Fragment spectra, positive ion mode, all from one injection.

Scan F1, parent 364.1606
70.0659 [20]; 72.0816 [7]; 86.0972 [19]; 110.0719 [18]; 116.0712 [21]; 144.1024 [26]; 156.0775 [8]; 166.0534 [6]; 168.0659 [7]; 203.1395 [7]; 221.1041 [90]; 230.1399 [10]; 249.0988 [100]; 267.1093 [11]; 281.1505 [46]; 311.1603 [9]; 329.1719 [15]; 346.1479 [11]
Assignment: Tentative: Pglu-his-pro (C16H21N5O5, [M+H]+), C1CCC(C(=O)O)N1C(=O)C(Cc1cnc[nH]1)NC(=O)C1CCC(=O)N1, or a close isomer. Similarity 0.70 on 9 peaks. Retention time: 5.2 min.

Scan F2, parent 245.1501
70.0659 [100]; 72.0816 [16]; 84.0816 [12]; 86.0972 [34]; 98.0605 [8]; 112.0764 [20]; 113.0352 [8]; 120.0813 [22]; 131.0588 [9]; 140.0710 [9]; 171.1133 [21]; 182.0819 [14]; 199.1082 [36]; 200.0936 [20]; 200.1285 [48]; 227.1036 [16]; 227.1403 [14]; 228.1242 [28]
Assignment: Ion formula probably C11H21N2O4+. (p = 0.72). Retention time: 5.2 min.

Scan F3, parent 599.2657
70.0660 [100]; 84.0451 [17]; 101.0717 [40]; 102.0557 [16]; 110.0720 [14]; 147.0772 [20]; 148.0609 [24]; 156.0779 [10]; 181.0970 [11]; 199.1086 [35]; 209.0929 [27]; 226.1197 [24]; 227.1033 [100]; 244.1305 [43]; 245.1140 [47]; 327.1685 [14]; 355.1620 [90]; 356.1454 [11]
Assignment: Ion C25H39N6O11+, likely [M+H]+ of C25H38N6O11; structure open. (p = 1.00). Retention time: 5.2 min.

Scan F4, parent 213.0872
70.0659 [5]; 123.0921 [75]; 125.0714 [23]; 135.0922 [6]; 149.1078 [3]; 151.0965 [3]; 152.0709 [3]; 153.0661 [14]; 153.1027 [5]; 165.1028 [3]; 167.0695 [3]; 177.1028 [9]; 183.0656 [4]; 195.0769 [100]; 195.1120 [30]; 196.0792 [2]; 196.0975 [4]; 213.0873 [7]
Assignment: Ion C9H13N2O4+, likely [M+H]+ of C9H12N2O4; structure open. (p = 0.97). Retention time: 5.2 min.

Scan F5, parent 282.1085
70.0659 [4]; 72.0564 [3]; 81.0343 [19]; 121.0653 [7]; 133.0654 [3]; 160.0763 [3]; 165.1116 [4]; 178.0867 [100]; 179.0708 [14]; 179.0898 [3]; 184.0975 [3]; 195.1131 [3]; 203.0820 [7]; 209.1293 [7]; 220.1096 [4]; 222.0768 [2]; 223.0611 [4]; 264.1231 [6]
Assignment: Ion formula probably C12H16N3O5+. (p = 0.82). Retention time: 5.2 min.

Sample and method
Source given for the study: cereal vinegar sediment (food)
Acquired on: Q Exactive HF-X
Study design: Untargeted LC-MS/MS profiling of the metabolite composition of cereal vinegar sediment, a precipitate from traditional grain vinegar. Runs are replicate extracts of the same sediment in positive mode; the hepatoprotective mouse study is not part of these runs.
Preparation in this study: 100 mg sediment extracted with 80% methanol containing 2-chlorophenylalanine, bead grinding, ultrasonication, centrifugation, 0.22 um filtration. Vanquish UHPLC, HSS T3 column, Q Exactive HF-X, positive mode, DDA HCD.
Extract: 80% methanol
Material: cereal vinegar sediment
Method: positive mode, HSS T3, Q Exactive HF-X
Data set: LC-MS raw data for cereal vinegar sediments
